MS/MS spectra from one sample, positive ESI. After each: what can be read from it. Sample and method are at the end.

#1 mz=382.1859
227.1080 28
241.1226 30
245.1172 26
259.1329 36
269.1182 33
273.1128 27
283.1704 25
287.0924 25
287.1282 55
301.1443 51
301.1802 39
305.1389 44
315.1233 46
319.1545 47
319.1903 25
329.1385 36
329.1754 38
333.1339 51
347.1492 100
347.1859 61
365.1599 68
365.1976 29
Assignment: Ion formula C19H28NO7+; adduct and structure open. Another ion of the same compound would help confirm this. Estimated probability 0.96. Retention time: 4.1 min.

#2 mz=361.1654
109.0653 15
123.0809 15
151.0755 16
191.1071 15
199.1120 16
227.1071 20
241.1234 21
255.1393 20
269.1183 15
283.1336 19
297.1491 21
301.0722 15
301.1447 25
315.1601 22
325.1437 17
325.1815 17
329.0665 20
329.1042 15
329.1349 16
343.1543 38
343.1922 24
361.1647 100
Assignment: Fragment formulas: 343.1543 C20H23O5+, 315.1601 C19H23O4+, 301.1447 C18H21O4+, 241.1234 C16H17O2+. Ion formula C20H25O6+; adduct and structure open. Estimated probability 1.00. Retention time: 4.1 min.

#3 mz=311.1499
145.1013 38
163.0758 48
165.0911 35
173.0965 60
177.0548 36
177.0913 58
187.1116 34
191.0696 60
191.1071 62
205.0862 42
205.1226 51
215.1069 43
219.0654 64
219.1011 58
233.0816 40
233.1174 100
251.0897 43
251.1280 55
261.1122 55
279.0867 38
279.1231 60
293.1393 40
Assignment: Assigned ions: 279.1231 C15H19O5+, 233.1174 C14H17O3+, 191.1071 C12H15O2+, 173.0965 C12H13O+. Ion C16H23O6+, likely [M+H]+ of C16H22O6; structure open. Estimated probability 0.91. Retention time: 4.2 min.

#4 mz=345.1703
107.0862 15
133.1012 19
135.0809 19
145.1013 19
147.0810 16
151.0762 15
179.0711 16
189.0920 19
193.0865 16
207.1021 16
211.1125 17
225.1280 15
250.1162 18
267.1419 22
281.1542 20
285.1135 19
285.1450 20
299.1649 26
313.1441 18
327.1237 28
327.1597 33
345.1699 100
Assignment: Peaks explained: 327.1597 C20H23O4+, 299.1649 C19H23O3+. Ion formula C20H25O5+; adduct and structure open. Estimated probability 1.00. Retention time: 4.2 min.

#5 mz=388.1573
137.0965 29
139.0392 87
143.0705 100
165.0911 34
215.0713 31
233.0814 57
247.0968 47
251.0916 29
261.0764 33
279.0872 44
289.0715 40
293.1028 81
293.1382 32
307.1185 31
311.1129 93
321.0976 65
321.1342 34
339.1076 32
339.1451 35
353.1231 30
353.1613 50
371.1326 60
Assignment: Assigned ions: 311.1129 C15H19O7+, 143.0705 C7H11O3+, 139.0392 C7H7O3+. Ion C17H26NO9+, likely [M+NH4]+ of C17H22O9; structure open. Estimated probability 0.98. Retention time: 4.2 min.

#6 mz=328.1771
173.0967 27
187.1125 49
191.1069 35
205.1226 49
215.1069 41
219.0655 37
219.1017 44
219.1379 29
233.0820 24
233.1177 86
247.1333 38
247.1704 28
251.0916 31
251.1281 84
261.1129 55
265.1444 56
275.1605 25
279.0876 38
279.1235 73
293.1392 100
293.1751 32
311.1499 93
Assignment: Peaks explained: 311.1499 C16H23O6+, 293.1392 C16H21O5+, 233.1177 C14H17O3+. Ion C16H26NO6+, likely [M+NH4]+ of C16H22O6; structure open. Estimated probability 0.96. Retention time: 4.2 min.

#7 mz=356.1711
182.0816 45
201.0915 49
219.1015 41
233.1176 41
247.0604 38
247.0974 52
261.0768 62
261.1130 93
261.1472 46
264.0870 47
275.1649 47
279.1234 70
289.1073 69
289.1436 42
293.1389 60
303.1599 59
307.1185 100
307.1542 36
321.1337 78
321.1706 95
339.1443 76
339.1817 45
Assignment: Assigned ions: 339.1443 C17H23O7+, 321.1337 C17H21O6+, 307.1185 C16H19O6+, 289.1073 C16H17O5+, 279.1234 C15H19O5+, 261.1130 C15H17O4+. Ion formula C17H26NO7+; adduct and structure open. Estimated probability 1.00. Retention time: 4.2 min.

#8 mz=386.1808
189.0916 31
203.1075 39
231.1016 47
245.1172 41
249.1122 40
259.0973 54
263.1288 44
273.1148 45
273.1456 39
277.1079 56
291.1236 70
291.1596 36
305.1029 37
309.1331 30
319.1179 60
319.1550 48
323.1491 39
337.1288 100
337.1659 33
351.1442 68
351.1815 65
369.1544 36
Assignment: Fragment formulas: 351.1442 C18H23O7+, 337.1288 C17H21O7+, 319.1179 C17H19O6+, 291.1236 C16H19O5+, 277.1079 C15H17O5+, 259.0973 C15H15O4+. Ion C18H28NO8+, likely [M+NH4]+ of C18H24O8; structure open. Estimated probability 0.95. Retention time: 4.3 min.

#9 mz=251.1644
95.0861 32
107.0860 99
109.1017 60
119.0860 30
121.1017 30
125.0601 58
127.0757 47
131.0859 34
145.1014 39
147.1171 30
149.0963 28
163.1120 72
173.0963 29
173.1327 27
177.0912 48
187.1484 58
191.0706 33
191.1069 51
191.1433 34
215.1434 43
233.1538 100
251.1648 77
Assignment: Assigned ions: 233.1538 C15H21O2+, 187.1484 C14H19+, 163.1120 C11H15O+, 125.0601 C7H9O2+, 109.1017 C8H13+, 107.0860 C8H11+. Ion formula C15H23O3+; adduct and structure open. Estimated probability 1.00. Retention time: 4.3 min.

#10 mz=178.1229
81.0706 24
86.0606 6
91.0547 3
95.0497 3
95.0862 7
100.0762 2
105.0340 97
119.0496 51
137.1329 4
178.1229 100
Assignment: Ion formula C11H16NO+; adduct and structure open. Likely class: Benzene and substituted derivatives. Estimated probability 1.00. Retention time: 4.3 min.

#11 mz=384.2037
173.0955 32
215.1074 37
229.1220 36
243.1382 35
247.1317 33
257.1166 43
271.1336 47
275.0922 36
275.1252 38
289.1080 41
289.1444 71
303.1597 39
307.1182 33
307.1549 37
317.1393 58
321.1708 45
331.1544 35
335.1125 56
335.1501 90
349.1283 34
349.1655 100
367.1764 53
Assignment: Fragments: 367.1764 C19H27O7+, 349.1655 C19H25O6+, 335.1501 C18H23O6+, 317.1393 C18H21O5+, 289.1444 C17H21O4+, 271.1336 C17H19O3+. Ion C19H30NO7+, likely [M+NH4]+ of C19H26O7; structure open. Estimated probability 0.97. Retention time: 4.3 min.

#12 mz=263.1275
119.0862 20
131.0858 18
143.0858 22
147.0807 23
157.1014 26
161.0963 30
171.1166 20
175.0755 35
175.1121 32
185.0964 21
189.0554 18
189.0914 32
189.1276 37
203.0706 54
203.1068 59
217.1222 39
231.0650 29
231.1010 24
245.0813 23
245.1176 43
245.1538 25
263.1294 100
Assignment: Assigned ions: 245.1176 C15H17O3+, 203.1068 C13H15O2+, 203.0706 C12H11O3+. Ion formula C15H19O4+; adduct and structure open. Estimated probability 1.00. Retention time: 4.3 min.

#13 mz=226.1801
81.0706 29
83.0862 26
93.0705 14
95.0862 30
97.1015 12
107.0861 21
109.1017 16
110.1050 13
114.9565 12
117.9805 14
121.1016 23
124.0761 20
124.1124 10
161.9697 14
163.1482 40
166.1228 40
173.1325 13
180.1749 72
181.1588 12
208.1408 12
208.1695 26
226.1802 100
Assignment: Fragments: 180.1749 C12H22N+, 163.1482 C12H19+. Ion formula C13H24NO2+; adduct and structure open. Estimated probability 1.00. Retention time: 4.4 min.
Structure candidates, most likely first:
  13-amino-13-oxotridecanoic acid, NC(=O)CCCCCCCCCCCC(=O)O as [M+H-H2O]+ (in silico) (9%)
  azacyclotetradecane-2,14-dione, O=C1CCCCCCCCCCCC(=O)N1 as [M+H]+ (3%)
  12-(methylamino)-12-oxododecanoic acid, CNC(=O)CCCCCCCCCCC(=O)O as [M+H-H2O]+ (3%)
  other (85%)

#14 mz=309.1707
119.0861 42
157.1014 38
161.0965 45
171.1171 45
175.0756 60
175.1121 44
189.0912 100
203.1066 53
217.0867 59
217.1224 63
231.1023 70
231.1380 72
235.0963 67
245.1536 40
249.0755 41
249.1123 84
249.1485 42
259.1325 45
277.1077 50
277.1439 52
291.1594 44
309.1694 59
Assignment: Fragments: 249.1123 C14H17O4+, 231.1380 C15H19O2+, 231.1023 C14H15O3+, 189.0912 C12H13O2+. Ion formula C17H25O5+; adduct and structure open. Estimated probability 0.99. Retention time: 4.4 min.

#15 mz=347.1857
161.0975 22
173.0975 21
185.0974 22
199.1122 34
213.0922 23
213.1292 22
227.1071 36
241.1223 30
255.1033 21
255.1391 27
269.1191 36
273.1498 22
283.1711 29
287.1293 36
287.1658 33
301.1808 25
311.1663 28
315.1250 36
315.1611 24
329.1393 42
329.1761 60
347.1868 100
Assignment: Ion formula C20H27O5+; adduct and structure open. Estimated probability 1.00. Retention time: 4.4 min.

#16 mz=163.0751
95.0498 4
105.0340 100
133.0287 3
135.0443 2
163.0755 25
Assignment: Assigned ions: 105.0340 C7H5O+, 95.0498 C6H7O+. Ion formula C10H11O2+; adduct and structure open. May be an in-source fragment. Estimated probability 1.00. Retention time: 4.4 min.

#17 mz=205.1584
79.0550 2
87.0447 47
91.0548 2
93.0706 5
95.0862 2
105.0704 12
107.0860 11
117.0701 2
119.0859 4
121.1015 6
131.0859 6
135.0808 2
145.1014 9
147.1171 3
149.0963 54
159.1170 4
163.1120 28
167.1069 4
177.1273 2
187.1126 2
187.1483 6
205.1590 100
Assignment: Fragment formulas: 163.1120 C11H15O+, 149.0963 C10H13O+. Ion formula C14H21O+; adduct and structure open. Estimated probability 1.00. Retention time: 4.5 min.

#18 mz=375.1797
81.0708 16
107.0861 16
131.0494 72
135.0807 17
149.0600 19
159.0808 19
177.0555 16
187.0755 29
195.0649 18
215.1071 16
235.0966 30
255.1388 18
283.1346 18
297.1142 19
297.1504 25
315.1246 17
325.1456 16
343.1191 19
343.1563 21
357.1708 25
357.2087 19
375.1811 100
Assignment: Fragments: 357.1708 C21H25O5+, 343.1563 C20H23O5+, 297.1504 C19H21O3+, 235.0966 C13H15O4+, 187.0755 C12H11O2+, 131.0494 C9H7O+. Ion formula C21H27O6+; adduct and structure open. Likely class: Prenol lipids. Estimated probability 1.00. Retention time: 4.5 min.

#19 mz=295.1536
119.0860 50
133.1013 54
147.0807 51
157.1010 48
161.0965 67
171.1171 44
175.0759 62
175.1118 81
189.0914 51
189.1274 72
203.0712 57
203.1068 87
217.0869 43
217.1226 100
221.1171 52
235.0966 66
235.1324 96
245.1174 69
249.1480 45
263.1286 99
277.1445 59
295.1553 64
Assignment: Peaks explained: 263.1286 C15H19O4+, 235.1324 C14H19O3+, 217.1226 C14H17O2+, 203.1068 C13H15O2+, 189.1274 C13H17O+, 175.1118 C12H15O+. Ion formula C16H23O5+; adduct and structure open. Estimated probability 1.00. Retention time: 4.5 min.

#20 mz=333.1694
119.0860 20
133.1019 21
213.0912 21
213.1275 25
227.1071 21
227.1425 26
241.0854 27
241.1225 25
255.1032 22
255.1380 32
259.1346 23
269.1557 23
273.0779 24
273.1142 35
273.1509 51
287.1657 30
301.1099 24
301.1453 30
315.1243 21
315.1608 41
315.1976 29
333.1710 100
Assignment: Fragments: 315.1608 C19H23O4+, 301.1453 C18H21O4+, 287.1657 C18H23O3+, 273.1509 C17H21O3+, 273.1142 C16H17O4+, 255.1380 C17H19O2+. Ion formula C19H25O5+; adduct and structure open. Estimated probability 1.00. Retention time: 4.5 min.

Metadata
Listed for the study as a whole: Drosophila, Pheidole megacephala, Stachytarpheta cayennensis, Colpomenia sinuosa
MS platform: Q Exactive
Preparation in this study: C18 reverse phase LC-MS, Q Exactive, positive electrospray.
Sample metadata: latitude and longitude as deposited: 21.62 N, 158.01 W; method: C18 reverse phase, positive mode, Q Exactive; extract: methanol (100%); material: seawater dissolved organic matter
Project: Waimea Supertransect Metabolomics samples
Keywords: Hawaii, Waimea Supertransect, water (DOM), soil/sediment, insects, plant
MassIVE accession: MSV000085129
